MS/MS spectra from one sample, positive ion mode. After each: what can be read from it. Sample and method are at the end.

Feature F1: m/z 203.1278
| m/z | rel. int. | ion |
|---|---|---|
| 79.055 | 7 | C6H7+ |
| 81.071 | 32 | C6H9+ |
| 83.050 | 8 | C5H7O+ |
| 93.070 | 27 | C7H9+ |
| 95.086 | 15 | C7H11+ |
| 97.065 | 15 | C6H9O+ |
| 97.102 | 20 | C7H13+ |
| 107.086 | 6 | C8H11+ (C2H8O4 lost) |
| 111.117 | 13 | C8H15+ (C2H4O4 lost) |
| 121.101 | 75 |  |
| 131.086 | 5 | C10H11+ (H8O4 lost) |
| 139.112 | 100 | C9H15O+ (CH2O2 + H2O lost) |
| 149.096 | 8 | C10H13O+ (3 H2O lost) |
| 185.118 | 16 |  |
| 203.128 | 46 | precursor |
Interpretation: Level 3: C10H18O4 | [M+H]+ | Sebacic acid or isomer | O=C(O)CCCCCCCCC(=O)O. RT 4.1 min.

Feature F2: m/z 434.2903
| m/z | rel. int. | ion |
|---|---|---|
| 258.185 | 4 |  |
| 262.180 | 9 | C16H24NO2+ |
| 276.196 | 100 | C17H26NO2+ |
| 290.212 | 11 | C18H28NO2+ |
| 434.292 | 15 | precursor |
Interpretation: Level 4: C25H40NO5+. RT 4.5 min.

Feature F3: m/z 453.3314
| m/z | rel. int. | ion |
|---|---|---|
| 237.160 | 2 | C13H21N2O2+ |
| 417.231 | 2 |  |
| 417.311 | 10 |  |
| 435.323 | 53 | C25H43N2O4+ (H2O lost) |
| 453.334 | 100 | precursor |
Interpretation: Tentative composition C25H45N2O5+. RT 4.4 min.

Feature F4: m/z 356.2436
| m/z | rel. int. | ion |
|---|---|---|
| 81.070 | 9 | C6H9+ |
| 93.070 | 8 | C7H9+ |
| 95.086 | 22 | C7H11+ |
| 109.101 | 8 | C8H13+ |
| 121.101 | 7 |  |
| 130.123 | 38 | C7H16NO+ |
| 166.123 | 11 | C10H16NO+ |
| 182.117 | 12 | C10H16NO2+ |
| 184.133 | 26 | C10H18NO2+ |
| 202.144 | 11 | C10H20NO3+ |
| 278.211 | 16 | C17H28NO2+ (C2H6O3 lost) |
| 296.222 | 100 | C17H30NO3+ (C2H4O2 lost) |
| 314.233 | 10 | C17H32NO4+ (C2H2O lost) |
| 320.185 | 10 |  |
| 320.221 | 12 |  |
| 338.196 | 9 |  |
| 338.233 | 94 | C19H32NO4+ (H2O lost) |
| 356.243 | 83 | precursor |
Interpretation: Ion formula C19H34NO5+; adduct and structure open. RT 4.2 min.

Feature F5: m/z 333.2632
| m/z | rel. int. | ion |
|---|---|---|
| 81.071 | 77 | C6H9+ |
| 93.070 | 14 | C7H9+ |
| 95.086 | 66 | C7H11+ |
| 97.101 | 13 | C7H13+ |
| 107.086 | 14 | C8H11+ |
| 109.102 | 30 | C8H13+ |
| 121.101 | 23 |  |
| 123.117 | 40 | C9H15+ |
| 133.102 | 17 |  |
| 135.117 | 15 | C10H15+ |
| 137.133 | 14 | C10H17+ |
| 147.117 | 12 | C11H15+ |
| 149.133 | 13 | C11H17+ |
| 173.133 | 11 | C13H17+ |
| 243.211 | 13 | C18H27+ (H10O5 lost) |
| 261.221 | 25 |  |
| 279.232 | 100 | C18H31O2+ (3 H2O lost) |
| 297.242 | 13 |  |
Interpretation: C18H37O5+; most likely C18H36O5 as [M+H]+. No structure assigned. Likely class: Fatty Acyls. RT 4.8 min.
Possible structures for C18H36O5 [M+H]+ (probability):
- CCCCCC(O)C(O)CC(O)CCCCCCCCC(=O)O (in silico) 5%
- 9,10,13-trihydroxystearic acid, CCCCCC(O)CCC(O)C(O)CCCCCCCC(=O)O 4%
- 9,12,13-trihydroxyoctadecanoic acid, CCCCCC(O)C(O)CCC(O)CCCCCCCC(=O)O (in silico) 3%
- none of these 88%

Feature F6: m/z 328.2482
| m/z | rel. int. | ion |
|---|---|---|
| 81.071 | 16 | C6H9+ |
| 99.081 | 26 | C6H11O+ |
| 100.113 | 100 | C6H14N+ |
| 109.102 | 21 | C8H13+ |
| 128.107 | 18 | C7H14NO+ |
| 133.032 | 26 |  |
| 139.112 | 19 | C9H15O+ |
| 142.123 | 39 | C8H16NO+ |
| 154.123 | 41 | C9H16NO+ |
| 172.133 | 79 | C9H18NO2+ |
| 173.117 | 15 | C9H17O3+ |
| 193.122 | 22 |  |
| 196.133 | 47 | C11H18NO2+ |
| 211.133 | 49 | C12H19O3+ |
| 214.144 | 19 | C11H20NO3+ |
| 293.212 | 32 | C18H29O3+ (H2O + NH3 lost) |
| 310.238 | 23 | C18H32NO3+ (H2O lost) |
| 328.248 | 36 | precursor |
Interpretation: Ion formula C18H34NO4+; adduct and structure open. RT 4.2 min.

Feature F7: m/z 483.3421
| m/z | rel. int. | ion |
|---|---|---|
| 84.045 | 2 | C4H6NO+ |
| 116.071 | 12 | C5H10NO2+ |
| 155.045 | 6 | C6H7N2O3+ |
| 173.056 | 4 | C6H9N2O4+ |
| 223.108 | 7 | C11H15N2O3+ |
| 223.143 | 3 |  |
| 241.118 | 41 | C11H17N2O4+ |
| 269.113 | 13 | C12H17N2O5+ |
| 275.212 | 2 | C17H27N2O+ |
| 279.207 | 3 | C16H27N2O2+ |
| 293.222 | 6 |  |
| 340.187 | 7 |  |
| 365.244 | 4 | C20H33N2O4+ |
| 368.182 | 3 |  |
| 429.311 | 3 |  |
| 447.322 | 13 | C26H43N2O4+ (2 H2O lost) |
| 465.333 | 27 | C26H45N2O5+ (H2O lost) |
| 483.344 | 100 | precursor |
Interpretation: Ion formula C26H47N2O6+; adduct and structure open. RT 4.2 min.
Possible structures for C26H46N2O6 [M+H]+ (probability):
- COC(C(=O)NC1CCCCN(CCC2CCCCC2)C1=O)C(O)C(O)C(O)C=CC(C)(C)C (in silico) 11%
- none of these 89%

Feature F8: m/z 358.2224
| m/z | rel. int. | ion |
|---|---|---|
| 116.107 | 22 | C6H14NO+ |
| 125.096 | 20 | C8H13O+ |
| 170.118 | 100 | C9H16NO2+ |
| 178.123 | 16 | C11H16NO+ |
| 182.118 | 26 | C10H16NO2+ |
| 189.112 | 13 | C9H17O4+ |
| 196.133 | 37 | C11H18NO2+ |
| 200.128 | 14 | C10H18NO3+ |
| 206.118 | 18 |  |
| 207.102 | 14 |  |
| 214.144 | 16 | C11H20NO3+ |
| 224.128 | 88 | C12H18NO3+ |
| 225.112 | 18 | C12H17O4+ |
| 260.150 | 40 | C12H22NO5+ (C6H10O lost) |
| 276.196 | 12 | C17H26NO2+ (CH6O4 lost) |
| 294.207 | 36 | C17H28NO3+ (CH2O2 + H2O lost) |
| 322.201 | 89 | C18H28NO4+ (2 H2O lost) |
| 340.211 | 46 |  |
Interpretation: C18H32NO6+; most likely C18H31NO6 as [M+H]+. No structure assigned. RT 4.7 min.

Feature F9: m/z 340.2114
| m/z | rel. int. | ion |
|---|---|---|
| 107.086 | 10 | C8H11+ |
| 116.107 | 17 | C6H14NO+ |
| 125.096 | 14 | C8H13O+ |
| 142.123 | 12 | C8H16NO+ |
| 152.107 | 11 | C9H14NO+ |
| 153.091 | 17 | C9H13O2+ |
| 170.118 | 40 | C9H16NO2+ |
| 178.123 | 12 | C11H16NO+ |
| 196.134 | 15 | C11H18NO2+ |
| 206.118 | 17 | C12H16NO2+ |
| 207.102 | 10 | C12H15O3+ |
| 224.129 | 34 | C12H18NO3+ |
| 252.160 | 30 | C14H22NO3+ (C4H8O2 lost) |
| 276.197 | 30 | C17H26NO2+ (CH2O2 + H2O lost) |
| 294.206 | 76 | C17H28NO3+ (CH2O2 lost) |
| 304.192 | 21 | C18H26NO3+ (2 H2O lost) |
| 322.201 | 100 | C18H28NO4+ (H2O lost) |
| 340.211 | 68 | precursor |
Interpretation: Ion formula C18H30NO5+; adduct and structure open. May be an in-source fragment of F8. RT 4.7 min.

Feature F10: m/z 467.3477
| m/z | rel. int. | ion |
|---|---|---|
| 139.123 | 7 | C8H15N2+ |
| 223.145 | 2 |  |
| 337.212 | 2 | C18H29N2O4+ |
| 413.315 | 2 |  |
| 431.326 | 13 |  |
| 449.337 | 50 | C26H45N2O4+ (H2O lost) |
| 467.348 | 100 | precursor |
Interpretation: Tentative composition C26H47N2O5+. RT 4.6 min.

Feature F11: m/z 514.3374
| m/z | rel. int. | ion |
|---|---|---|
| 83.086 | 19 | C6H11+ |
| 95.086 | 28 | C7H11+ |
| 99.081 | 22 | C6H11O+ |
| 109.102 | 27 | C8H13+ |
| 125.096 | 28 | C8H13O+ |
| 139.112 | 50 | C9H15O+ |
| 151.112 | 27 | C10H15O+ |
| 155.107 | 35 | C9H15O2+ |
| 170.118 | 28 | C9H16NO2+ |
| 173.118 | 21 | C9H17O3+ |
| 193.123 | 29 | C12H17O2+ |
| 211.133 | 50 | C12H19O3+ |
| 291.195 | 38 |  |
| 293.211 | 100 | C18H29O3+ |
| 308.223 | 26 | C18H30NO3+ |
| 311.222 | 21 | C18H31O4+ |
| 478.314 | 23 |  |
| 514.341 | 25 | precursor |
Interpretation: Tentative composition C27H48NO8+. RT 4.8 min.

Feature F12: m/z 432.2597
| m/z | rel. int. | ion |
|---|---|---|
| 97.102 | 7 | C7H13+ |
| 107.086 | 6 | C8H11+ |
| 125.096 | 8 | C8H13O+ |
| 163.111 | 7 | C11H15O+ |
| 166.123 | 7 | C10H16NO+ |
| 170.118 | 22 | C9H16NO2+ |
| 182.154 | 8 | C11H20NO+ |
| 184.133 | 37 | C10H18NO2+ |
| 191.107 | 6 | C12H15O2+ |
| 226.144 | 23 | C12H20NO3+ |
| 227.128 | 8 | C12H19O4+ |
| 237.148 | 10 |  |
| 262.165 | 7 | C12H24NO5+ |
| 336.217 | 13 | C19H30NO4+ (C2H8O4 lost) |
| 354.228 | 15 | C19H32NO5+ (C2H6O3 lost) |
| 378.228 | 20 | C21H32NO5+ (3 H2O lost) |
| 396.238 | 100 | C21H34NO6+ (2 H2O lost) |
| 414.249 | 77 | C21H36NO7+ (H2O lost) |
Interpretation: Formula C21H37NO8 ([M+H]+), rings plus double bonds: 4. No structure assigned. RT 4.2 min.

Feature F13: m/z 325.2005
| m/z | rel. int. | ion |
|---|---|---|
| 79.055 | 16 | C6H7+ |
| 81.071 | 26 | C6H9+ |
| 83.050 | 18 | C5H7O+ |
| 93.070 | 20 | C7H9+ |
| 95.086 | 33 | C7H11+ |
| 105.070 | 19 | C8H9+ |
| 107.086 | 22 | C8H11+ |
| 119.086 | 25 | C9H11+ |
| 123.081 | 18 | C8H11O+ |
| 149.096 | 19 | C10H13O+ |
| 191.107 | 24 | C12H15O2+ |
| 215.143 | 23 |  |
| 243.174 | 22 | C17H23O+ (CH6O4 lost) |
| 261.148 | 16 |  |
| 261.185 | 25 |  |
| 271.170 | 30 | C18H23O2+ (3 H2O lost) |
| 289.180 | 100 | C18H25O3+ (2 H2O lost) |
| 307.190 | 32 | C18H27O4+ (H2O lost) |
Interpretation: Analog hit: FA 18:2;O3 | [M+H-H2O]+ | delta +13.9793 | +O -H2. Ion formula C18H29O5+. Treat the relationship as a lead only. RT 4.3 min.

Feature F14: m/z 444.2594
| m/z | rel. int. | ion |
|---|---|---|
| 121.101 | 12 |  |
| 149.096 | 15 | C10H13O+ |
| 154.123 | 8 | C9H16NO+ |
| 163.112 | 18 | C11H15O+ |
| 166.123 | 8 | C10H16NO+ |
| 172.134 | 9 | C9H18NO2+ |
| 173.096 | 10 | C12H13O+ |
| 191.107 | 17 | C12H15O2+ |
| 194.118 | 9 | C11H16NO2+ |
| 208.134 | 11 | C12H18NO2+ |
| 226.144 | 41 | C12H20NO3+ |
| 254.139 | 100 | C13H20NO4+ |
| 272.149 | 48 | C13H22NO5+ |
| 356.243 | 17 |  |
| 362.234 | 9 | C21H32NO4+ (CH6O4 lost) |
| 398.254 | 13 | C21H36NO6+ (CH2O2 lost) |
| 416.264 | 13 | C21H38NO7+ (CO lost) |
| 426.248 | 15 |  |
Interpretation: C22H38NO8+; most likely C22H37NO8 as [M+H]+. No structure assigned. RT 4.8 min.

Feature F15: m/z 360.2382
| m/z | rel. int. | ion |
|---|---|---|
| 95.086 | 14 | C7H11+ |
| 107.086 | 7 | C8H11+ |
| 109.102 | 10 | C8H13+ |
| 112.113 | 23 | C7H14N+ |
| 116.107 | 7 | C6H14NO+ |
| 125.096 | 10 | C8H13O+ |
| 130.123 | 12 | C7H16NO+ |
| 137.096 | 9 | C9H13O+ |
| 154.123 | 13 | C9H16NO+ |
| 155.106 | 8 | C9H15O2+ |
| 170.118 | 24 | C9H16NO2+ |
| 172.133 | 40 | C9H18NO2+ |
| 184.134 | 11 | C10H18NO2+ |
| 190.144 | 21 | C9H20NO3+ |
| 264.196 | 17 | C16H26NO2+ (C2H8O4 lost) |
| 282.207 | 34 | C16H28NO3+ (C2H6O3 lost) |
| 324.217 | 100 | C18H30NO4+ (2 H2O lost) |
| 342.227 | 67 |  |
Interpretation: C18H34NO6+; most likely C18H33NO6 as [M+H]+. No structure assigned. RT 4.5 min.

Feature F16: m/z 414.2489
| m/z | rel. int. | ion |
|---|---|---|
| 107.086 | 8 | C8H11+ |
| 137.060 | 24 | C8H9O2+ |
| 139.112 | 10 | C9H15O+ |
| 151.112 | 9 | C10H15O+ |
| 163.112 | 9 | C11H15O+ |
| 170.118 | 24 | C9H16NO2+ |
| 184.133 | 18 | C10H18NO2+ |
| 227.128 | 9 | C12H19O4+ |
| 235.133 | 18 | C14H19O3+ |
| 253.144 | 12 | C14H21O4+ |
| 280.191 | 62 | C16H26NO3+ |
| 293.211 | 11 |  |
| 298.201 | 14 | C16H28NO4+ |
| 336.218 | 14 | C19H30NO4+ (C2H6O3 lost) |
| 354.228 | 13 | C19H32NO5+ (C2H4O2 lost) |
| 378.230 | 18 | C21H32NO5+ (2 H2O lost) |
| 396.239 | 75 | C21H34NO6+ (H2O lost) |
| 414.249 | 100 | precursor |
Interpretation: Formula C21H35NO7 ([M+H]+), rings plus double bonds: 5. No structure assigned. RT 4.6 min.

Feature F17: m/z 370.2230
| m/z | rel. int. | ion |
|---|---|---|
| 95.086 | 6 | C7H11+ |
| 97.102 | 11 | C7H13+ |
| 109.101 | 11 | C8H13+ |
| 125.096 | 12 | C8H13O+ |
| 137.096 | 11 | C9H13O+ |
| 154.123 | 100 | C9H16NO+ |
| 164.107 | 24 | C10H14NO+ |
| 172.134 | 26 | C9H18NO2+ |
| 189.112 | 10 | C9H17O4+ |
| 288.196 | 11 |  |
| 289.180 | 12 | C18H25O3+ (CH7NO3 lost) |
| 298.180 | 8 | C19H24NO2+ (H8O4 lost) |
| 306.206 | 18 |  |
| 307.191 | 10 | C18H27O4+ (CH5NO2 lost) |
| 316.191 | 29 | C19H26NO3+ (3 H2O lost) |
| 334.201 | 76 | C19H28NO4+ (2 H2O lost) |
| 352.211 | 19 |  |
| 370.227 | 15 | precursor |
Interpretation: Ion formula C19H32NO6+; adduct and structure open. RT 4.1 min.

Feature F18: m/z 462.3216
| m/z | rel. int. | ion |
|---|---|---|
| 272.201 | 21 | C18H26NO+ |
| 290.212 | 100 | C18H28NO2+ |
| 462.324 | 20 | precursor |
Interpretation: Tentative composition C27H44NO5+. RT 4.6 min.

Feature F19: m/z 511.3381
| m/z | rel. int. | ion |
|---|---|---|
| 165.103 | 3 | C9H13N2O+ |
| 183.113 | 4 | C9H15N2O2+ |
| 238.144 | 4 | C13H20NO3+ |
| 256.154 | 4 |  |
| 263.212 | 10 | C16H27N2O+ |
| 267.207 | 3 | C15H27N2O2+ |
| 281.223 | 21 | C16H29N2O2+ |
| 321.219 | 7 | C18H29N2O3+ |
| 323.234 | 3 | C18H31N2O3+ |
| 335.233 | 3 | C19H31N2O3+ |
| 339.228 | 6 | C18H31N2O4+ |
| 353.244 | 5 | C19H33N2O4+ |
| 381.240 | 3 | C20H33N2O5+ |
| 395.253 | 4 |  |
| 411.249 | 3 |  |
| 475.316 | 11 | C27H43N2O5+ (2 H2O lost) |
| 493.327 | 21 | C27H45N2O6+ (H2O lost) |
| 511.340 | 100 | precursor |
Interpretation: Ion formula C27H47N2O7+; adduct and structure open. RT 4.3 min.

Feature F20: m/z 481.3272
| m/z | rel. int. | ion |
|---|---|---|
| 81.070 | 1 |  |
| 117.944 | 2 |  |
| 122.097 | 3 | C8H12N+ |
| 153.139 | 2 | C9H17N2+ |
| 205.133 | 3 |  |
| 223.145 | 3 | C12H19N2O2+ |
| 250.181 | 11 | C15H24NO2+ |
| 279.207 | 2 | C16H27N2O2+ |
| 322.202 | 7 | C18H28NO4+ |
| 351.231 | 3 |  |
| 354.346 | 2 |  |
| 355.897 | 1 |  |
| 358.091 | 2 |  |
| 376.104 | 2 |  |
| 445.307 | 13 | C26H41N2O4+ (2 H2O lost) |
| 463.318 | 44 | C26H43N2O5+ (H2O lost) |
| 474.004 | 1 |  |
| 481.328 | 100 | precursor |
Interpretation: Level 4: C26H44N2O6 | [M+H]+. RT 4.1 min.

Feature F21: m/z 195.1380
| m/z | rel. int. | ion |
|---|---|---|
| 79.055 | 35 | C6H7+ |
| 81.071 | 100 | C6H9+ |
| 83.086 | 18 | C6H11+ |
| 91.055 | 35 | C7H7+ |
| 93.070 | 67 | C7H9+ |
| 95.086 | 37 | C7H11+ |
| 97.065 | 17 | C6H9O+ (C6H10O lost) |
| 107.086 | 34 | C8H11+ (C4H8O2 lost) |
| 112.967 | 37 |  |
| 117.070 | 22 | C9H9+ (C3H10O2 lost) |
| 121.101 | 18 |  |
| 131.086 | 23 | C10H11+ (C2H8O2 lost) |
| 133.101 | 49 |  |
| 135.117 | 59 | C10H15+ (C2H4O2 lost) |
| 149.133 | 48 | C11H17+ (CH2O2 lost) |
| 159.117 | 42 | C12H15+ (2 H2O lost) |
| 177.128 | 27 | C12H17O+ (H2O lost) |
| 195.138 | 53 | precursor |
Interpretation: Ion formula C12H19O2+; adduct and structure open. RT 4.7 min.

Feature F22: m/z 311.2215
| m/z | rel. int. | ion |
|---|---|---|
| 81.071 | 23 | C6H9+ |
| 83.086 | 21 | C6H11+ |
| 93.071 | 22 | C7H9+ |
| 95.050 | 22 | C6H7O+ |
| 95.086 | 26 | C7H11+ |
| 107.086 | 22 | C8H11+ |
| 109.102 | 25 | C8H13+ |
| 111.081 | 16 | C7H11O+ |
| 119.086 | 15 | C9H11+ |
| 121.102 | 19 |  |
| 135.117 | 15 | C10H15+ |
| 139.112 | 23 | C9H15O+ |
| 151.112 | 17 | C10H15O+ |
| 163.112 | 26 | C11H15O+ |
| 165.128 | 16 | C11H17O+ |
| 193.122 | 19 | C12H17O2+ |
| 275.201 | 37 | C18H27O2+ (2 H2O lost) |
| 293.211 | 100 | C18H29O3+ (H2O lost) |
Interpretation: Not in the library, but it fragments like FA 18:2;O offset by +13.9793 = +O -H2. Likely C18H30O4, observed as [M+H]+. The formula is firmer than the structure. RT 4.7 min.

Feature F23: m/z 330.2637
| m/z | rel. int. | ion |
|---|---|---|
| 81.071 | 13 | C6H9+ |
| 95.086 | 12 | C7H11+ |
| 109.102 | 31 | C8H13+ |
| 125.096 | 14 | C8H13O+ |
| 126.128 | 14 | C8H16N+ |
| 142.159 | 26 | C9H20N+ |
| 144.138 | 100 | C8H18NO+ |
| 154.123 | 16 | C9H16NO+ |
| 155.107 | 44 | C9H15O2+ |
| 172.134 | 12 | C9H18NO2+ |
| 173.117 | 59 | C9H17O3+ |
| 198.149 | 15 | C11H20NO2+ |
| 216.160 | 19 | C11H22NO3+ |
| 277.216 | 22 |  |
| 294.243 | 16 | C18H32NO2+ (2 H2O lost) |
| 295.228 | 29 | C18H31O3+ (H2O + NH3 lost) |
| 312.253 | 59 |  |
| 330.265 | 83 | precursor |
Interpretation: Ion formula C18H36NO4+; adduct and structure open. RT 4.1 min.

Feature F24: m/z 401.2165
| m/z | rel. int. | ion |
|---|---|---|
| 79.055 | 25 | C6H7+ |
| 81.071 | 27 | C6H9+ |
| 93.070 | 28 | C7H9+ |
| 97.102 | 87 | C7H13+ |
| 107.086 | 55 | C8H11+ |
| 121.102 | 68 |  |
| 125.096 | 100 | C8H13O+ |
| 131.086 | 43 | C10H11+ |
| 135.081 | 24 | C9H11O+ |
| 149.096 | 87 | C10H13O+ |
| 167.107 | 53 | C10H15O2+ |
| 171.102 | 40 | C9H15O3+ |
| 177.091 | 52 | C11H13O2+ |
| 189.112 | 73 | C9H17O4+ |
| 195.102 | 30 | C11H15O3+ |
| 213.112 | 32 | C11H17O4+ |
| 319.190 | 25 |  |
| 401.216 | 43 | precursor |
Interpretation: Ion formula C20H33O8+; adduct and structure open. RT 4.6 min.

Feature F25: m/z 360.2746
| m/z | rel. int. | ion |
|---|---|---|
| 95.086 | 13 | C7H11+ |
| 99.081 | 19 | C6H11O+ |
| 109.102 | 32 | C8H13+ |
| 139.112 | 20 | C9H15O+ |
| 142.123 | 56 | C8H16NO+ |
| 154.123 | 13 | C9H16NO+ |
| 155.107 | 68 | C9H15O2+ |
| 160.133 | 48 | C8H18NO2+ |
| 173.117 | 58 | C9H17O3+ |
| 187.133 | 69 | C10H19O3+ |
| 193.122 | 20 | C12H17O2+ |
| 196.134 | 24 | C11H18NO2+ |
| 225.149 | 39 |  |
| 228.159 | 28 |  |
| 246.171 | 27 | C12H24NO4+ |
| 325.220 | 13 |  |
| 343.232 | 15 |  |
| 360.276 | 100 | precursor |
Interpretation: C19H38NO5+; most likely C19H37NO5 as [M+H]+. No structure assigned. RT 4.3 min.

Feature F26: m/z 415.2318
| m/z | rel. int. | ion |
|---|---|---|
| 93.070 | 21 | C7H9+ |
| 97.102 | 13 | C7H13+ |
| 107.086 | 16 | C8H11+ |
| 121.102 | 19 |  |
| 125.096 | 18 | C8H13O+ |
| 135.117 | 27 | C10H15+ |
| 145.101 | 24 | C11H13+ |
| 153.091 | 36 | C9H13O2+ |
| 163.112 | 48 | C11H15O+ |
| 189.112 | 17 | C9H17O4+ |
| 191.107 | 20 | C12H15O2+ |
| 209.117 | 17 | C12H17O3+ |
| 227.128 | 100 | C12H19O4+ |
| 315.196 | 15 | C20H27O3+ |
| 343.189 | 17 |  |
| 361.200 | 24 |  |
| 379.211 | 48 | C21H31O6+ (2 H2O lost) |
| 397.222 | 35 | C21H33O7+ (H2O lost) |
Interpretation: Tentative composition C21H35O8+. RT 4.7 min.

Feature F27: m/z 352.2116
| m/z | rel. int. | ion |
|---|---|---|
| 93.071 | 5 | C7H9+ |
| 95.086 | 9 | C7H11+ |
| 97.102 | 5 | C7H13+ |
| 123.081 | 5 | C8H11O+ |
| 154.123 | 8 | C9H16NO+ |
| 164.107 | 14 | C10H14NO+ |
| 194.118 | 7 | C11H16NO2+ |
| 218.117 | 5 | C13H16NO2+ |
| 220.098 | 7 |  |
| 270.186 | 9 | C18H24NO+ (CH6O4 lost) |
| 288.195 | 27 |  |
| 298.180 | 24 | C19H24NO2+ (3 H2O lost) |
| 306.205 | 29 |  |
| 316.191 | 96 | C19H26NO3+ (2 H2O lost) |
| 334.166 | 5 |  |
| 334.201 | 100 | C19H28NO4+ (H2O lost) |
| 334.238 | 7 |  |
| 352.208 | 23 |  |
Interpretation: Ion formula C19H30NO5+; adduct and structure open. RT 4.1 min.

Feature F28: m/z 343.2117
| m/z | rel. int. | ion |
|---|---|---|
| 81.071 | 43 | C6H9+ |
| 93.070 | 44 | C7H9+ |
| 95.086 | 60 | C7H11+ |
| 97.065 | 60 | C6H9O+ |
| 107.086 | 41 | C8H11+ |
| 109.102 | 76 | C8H13+ |
| 123.081 | 59 | C8H11O+ |
| 125.096 | 100 | C8H13O+ |
| 133.102 | 74 |  |
| 137.096 | 52 | C9H13O+ |
| 151.075 | 80 | C9H11O2+ |
| 151.112 | 61 | C10H15O+ |
| 261.185 | 92 | C17H25O2+ (CH6O4 lost) |
| 271.169 | 48 | C18H23O2+ (H8O4 lost) |
| 279.196 | 73 | C17H27O3+ (CH2O2 + H2O lost) |
| 289.181 | 92 | C18H25O3+ (3 H2O lost) |
| 307.190 | 75 |  |
| 325.199 | 61 |  |
Interpretation: Ion formula C18H31O6+; adduct and structure open. RT 4.8 min.

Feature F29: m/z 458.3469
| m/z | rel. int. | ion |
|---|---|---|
| 81.071 | 13 | C6H9+ |
| 95.086 | 8 | C7H11+ |
| 125.097 | 7 | C8H13O+ |
| 130.123 | 10 | C7H16NO+ |
| 138.128 | 11 | C9H16N+ |
| 139.112 | 7 | C9H15O+ |
| 154.123 | 14 | C9H16NO+ |
| 172.133 | 67 | C9H18NO2+ |
| 192.139 | 10 | C12H18NO+ |
| 210.150 | 12 | C12H20NO2+ |
| 272.221 | 14 |  |
| 306.244 | 13 |  |
| 324.254 | 7 | C19H34NO3+ |
| 342.264 | 21 | C19H36NO4+ |
| 422.254 | 8 |  |
| 440.266 | 9 |  |
| 440.338 | 27 | C25H46NO5+ (H2O lost) |
| 458.348 | 100 | precursor |
Interpretation: Ion formula C25H48NO6+; adduct and structure open. RT 4.6 min.

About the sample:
Organism: Mus musculus
MS platform: Q Exactive
Run details: diet phase: returned to normal diet; material: feces; method: C18 reverse phase, ESI positive, Q Exactive, microflow; treatment: iron-supplemented diet (0.6% Fe); extract: methanol-water (4:1); health: healthy; time: day 75
Dataset: 09182020 Mouse diet study microflow
